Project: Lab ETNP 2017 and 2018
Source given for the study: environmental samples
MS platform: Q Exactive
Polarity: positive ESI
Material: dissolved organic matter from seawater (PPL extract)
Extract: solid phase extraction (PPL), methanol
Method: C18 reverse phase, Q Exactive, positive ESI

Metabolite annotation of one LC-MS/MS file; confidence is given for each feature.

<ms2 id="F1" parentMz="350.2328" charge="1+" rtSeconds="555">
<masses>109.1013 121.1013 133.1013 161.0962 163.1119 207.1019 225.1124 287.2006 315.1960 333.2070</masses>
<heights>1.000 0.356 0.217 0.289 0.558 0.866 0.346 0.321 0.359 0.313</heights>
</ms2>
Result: C20H32NO4+; most likely C20H28O4 as [M+NH4]+. No structure assigned. Confidence 0.99.
Annotated peaks: 109.1013 = C8H13+; 121.1013 = C9H13+; 133.1013 = C10H13+; 161.0962 = C11H13O+ (loss of C9H19NO3); 163.1119 = C11H15O+ (loss of C9H17NO3); 207.1019 = C12H15O3+ (loss of C8H17NO); 225.1124 = C12H17O4+ (loss of C8H15N); 287.2006 = C19H27O2+ (loss of CH5NO2); 315.1960 = C20H27O3+ (loss of H2O + NH3); 333.2070 = C20H29O4+ (loss of NH3)

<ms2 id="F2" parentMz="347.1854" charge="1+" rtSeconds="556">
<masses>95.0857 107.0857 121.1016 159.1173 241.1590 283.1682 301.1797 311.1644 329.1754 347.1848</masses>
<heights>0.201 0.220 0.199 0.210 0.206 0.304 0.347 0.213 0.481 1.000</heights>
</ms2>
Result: The ion is C20H27O5+. Confidence 0.99.
Annotated peaks: 95.0857 = C7H11+; 107.0857 = C8H11+; 121.1016 = C9H13+; 159.1173 = C12H15+ (loss of C8H12O5); 241.1590 = C17H21O+ (loss of C3H6O4); 301.1797 = C19H25O3+ (loss of CH2O2); 311.1644 = C20H23O3+ (loss of 2 H2O); 329.1754 = C20H25O4+ (loss of H2O); 347.1848 = C20H27O5+ precursor

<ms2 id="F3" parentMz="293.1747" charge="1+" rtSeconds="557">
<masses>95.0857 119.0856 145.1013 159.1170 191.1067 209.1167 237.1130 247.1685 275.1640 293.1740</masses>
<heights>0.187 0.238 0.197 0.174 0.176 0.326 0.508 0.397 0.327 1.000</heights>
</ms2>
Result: The ion is C17H25O4+. Confidence 1.00.
Annotated peaks: 95.0857 = C7H11+ (loss of C10H14O4); 119.0856 = C9H11+ (loss of C8H14O4); 145.1013 = C11H13+ (loss of C6H12O4); 159.1170 = C12H15+ (loss of C5H10O4); 191.1067 = C12H15O2+ (loss of C5H10O2); 209.1167 = C12H17O3+ (loss of C5H8O); 237.1130 = C13H17O4+ (loss of C4H8); 275.1640 = C17H23O3+ (loss of H2O); 293.1740 = C17H25O4+ precursor

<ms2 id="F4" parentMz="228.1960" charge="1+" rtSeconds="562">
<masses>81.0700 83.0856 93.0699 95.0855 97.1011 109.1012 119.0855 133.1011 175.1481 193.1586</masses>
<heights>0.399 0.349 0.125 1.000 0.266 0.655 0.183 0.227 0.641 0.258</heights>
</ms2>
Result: The ion is C13H26NO2+. Likely class: Fatty Acyls. Confidence 1.00.
Annotated peaks: 81.0700 = C6H9+ (loss of C7H17NO2); 83.0856 = C6H11+ (loss of C7H15NO2); 93.0699 = C7H9+ (loss of C6H17NO2); 95.0855 = C7H11+ (loss of C6H15NO2); 97.1011 = C7H13+ (loss of C6H13NO2); 109.1012 = C8H13+ (loss of C5H13NO2); 119.0855 = C9H11+ (loss of C4H15NO2); 133.1011 = C10H13+ (loss of C3H13NO2); 175.1481 = C13H19+ (loss of 2 H2O + NH3); 193.1586 = C13H21O+ (loss of H2O + NH3)

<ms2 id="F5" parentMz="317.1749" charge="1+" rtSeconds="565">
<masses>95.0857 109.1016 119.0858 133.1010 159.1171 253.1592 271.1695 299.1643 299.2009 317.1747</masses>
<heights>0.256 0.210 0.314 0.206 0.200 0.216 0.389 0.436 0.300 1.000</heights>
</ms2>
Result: The ion is C19H25O4+. Confidence 1.00.
Annotated peaks: 95.0857 = C7H11+; 109.1016 = C8H13+; 119.0858 = C9H11+ (loss of C10H14O4); 133.1010 = C10H13+ (loss of C9H12O4); 159.1171 = C12H15+ (loss of C7H10O4); 253.1592 = C18H21O+ (loss of CH2O2 + H2O); 271.1695 = C18H23O2+ (loss of CH2O2); 299.1643 = C19H23O3+ (loss of H2O); 317.1747 = C19H25O4+ precursor

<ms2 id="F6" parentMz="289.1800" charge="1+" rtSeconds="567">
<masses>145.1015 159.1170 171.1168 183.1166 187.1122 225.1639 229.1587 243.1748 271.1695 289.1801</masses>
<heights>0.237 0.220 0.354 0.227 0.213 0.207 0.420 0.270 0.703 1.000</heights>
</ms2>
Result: The ion is C18H25O3+. Confidence 1.00.
Annotated peaks: 145.1015 = C11H13+ (loss of C7H12O3); 159.1170 = C12H15+ (loss of C6H10O3); 171.1168 = C13H15+ (loss of C5H10O3); 183.1166 = C14H15+ (loss of C4H10O3); 187.1122 = C13H15O+ (loss of C5H10O2); 225.1639 = C17H21+ (loss of CH2O2 + H2O); 229.1587 = C16H21O+ (loss of C2H4O2); 243.1748 = C17H23O+ (loss of CH2O2); 271.1695 = C18H23O2+ (loss of H2O); 289.1801 = C18H25O3+ precursor

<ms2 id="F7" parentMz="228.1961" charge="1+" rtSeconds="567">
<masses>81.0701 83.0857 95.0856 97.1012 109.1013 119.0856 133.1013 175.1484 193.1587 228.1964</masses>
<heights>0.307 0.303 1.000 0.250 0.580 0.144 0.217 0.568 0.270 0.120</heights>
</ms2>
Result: The ion is C13H26NO2+. Likely class: Fatty Acyls. Confidence 1.00.
Annotated peaks: 81.0701 = C6H9+ (loss of C7H17NO2); 83.0857 = C6H11+ (loss of C7H15NO2); 95.0856 = C7H11+ (loss of C6H15NO2); 97.1012 = C7H13+ (loss of C6H13NO2); 109.1013 = C8H13+ (loss of C5H13NO2); 119.0856 = C9H11+ (loss of C4H15NO2); 133.1013 = C10H13+ (loss of C3H13NO2); 175.1484 = C13H19+ (loss of 2 H2O + NH3); 193.1587 = C13H21O+ (loss of H2O + NH3); 228.1964 = C13H26NO2+ precursor

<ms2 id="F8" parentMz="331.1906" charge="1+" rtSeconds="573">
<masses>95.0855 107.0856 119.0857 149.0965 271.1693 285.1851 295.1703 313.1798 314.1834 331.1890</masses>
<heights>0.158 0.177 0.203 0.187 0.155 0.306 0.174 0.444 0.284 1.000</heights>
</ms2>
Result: The ion is C20H27O4+. Confidence 0.99.
Annotated peaks: 95.0855 = C7H11+; 107.0856 = C8H11+; 119.0857 = C9H11+; 149.0965 = C10H13O+ (loss of C10H14O3); 271.1693 = C18H23O2+ (loss of C2H4O2); 285.1851 = C19H25O2+ (loss of CH2O2); 295.1703 = C20H23O2+ (loss of 2 H2O); 313.1798 = C20H25O3+ (loss of H2O); 331.1890 = C20H27O4+ precursor

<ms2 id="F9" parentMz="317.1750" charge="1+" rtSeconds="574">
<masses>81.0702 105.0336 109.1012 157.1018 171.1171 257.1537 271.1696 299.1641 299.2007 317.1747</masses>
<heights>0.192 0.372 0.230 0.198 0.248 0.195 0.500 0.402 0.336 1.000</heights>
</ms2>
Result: The ion is C19H25O4+. Confidence 1.00.
Annotated peaks: 81.0702 = C6H9+; 105.0336 = C7H5O+; 109.1012 = C8H13+; 157.1018 = C12H13+ (loss of C7H12O4); 171.1171 = C13H15+ (loss of C6H10O4); 257.1537 = C17H21O2+ (loss of C2H4O2); 271.1696 = C18H23O2+ (loss of CH2O2); 299.1641 = C19H23O3+ (loss of H2O); 317.1747 = C19H25O4+ precursor

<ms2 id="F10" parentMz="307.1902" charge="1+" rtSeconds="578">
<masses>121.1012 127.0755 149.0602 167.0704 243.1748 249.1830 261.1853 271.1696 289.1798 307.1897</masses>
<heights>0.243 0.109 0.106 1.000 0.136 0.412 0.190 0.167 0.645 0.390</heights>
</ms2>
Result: The ion is C18H27O4+. Confidence 1.00.
Annotated peaks: 121.1012 = C9H13+ (loss of C9H14O4); 127.0755 = C7H11O2+ (loss of C11H16O2); 149.0602 = C9H9O2+ (loss of C9H18O2); 167.0704 = C9H11O3+ (loss of C9H16O); 243.1748 = C17H23O+ (loss of CH2O2 + H2O); 261.1853 = C17H25O2+ (loss of CH2O2); 271.1696 = C18H23O2+ (loss of 2 H2O); 289.1798 = C18H25O3+ (loss of H2O); 307.1897 = C18H27O4+ precursor

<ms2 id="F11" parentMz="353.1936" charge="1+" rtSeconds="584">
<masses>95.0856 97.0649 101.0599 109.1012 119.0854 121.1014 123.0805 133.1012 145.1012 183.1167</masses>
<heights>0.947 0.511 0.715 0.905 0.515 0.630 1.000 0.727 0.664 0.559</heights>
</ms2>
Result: C17H30NaO6+; most likely C17H30O6 as [M+Na]+. No structure assigned. Likely class: Fatty Acyls. This ion alone may not settle the call. Confidence 0.93.
Annotated peaks: 95.0856 = C7H11+; 97.0649 = C6H9O+; 101.0599 = C5H9O2+; 109.1012 = C8H13+; 119.0854 = C9H11+; 121.1014 = C9H13+; 123.0805 = C8H11O+; 133.1012 = C10H13+; 145.1012 = C11H13+; 183.1167 = C14H15+ (loss of C3H15NaO6)

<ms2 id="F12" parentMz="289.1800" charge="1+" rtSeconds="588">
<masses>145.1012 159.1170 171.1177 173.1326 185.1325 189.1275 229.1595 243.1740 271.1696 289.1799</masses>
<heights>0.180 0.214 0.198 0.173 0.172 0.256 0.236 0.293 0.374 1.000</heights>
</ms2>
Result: The ion is C18H25O3+. Confidence 1.00.
Annotated peaks: 145.1012 = C11H13+ (loss of C7H12O3); 159.1170 = C12H15+ (loss of C6H10O3); 171.1177 = C13H15+ (loss of C5H10O3); 173.1326 = C13H17+ (loss of C5H8O3); 185.1325 = C14H17+ (loss of C4H8O3); 189.1275 = C13H17O+ (loss of C5H8O2); 229.1595 = C16H21O+ (loss of C2H4O2); 243.1740 = C17H23O+ (loss of CH2O2); 271.1696 = C18H23O2+ (loss of H2O); 289.1799 = C18H25O3+ precursor
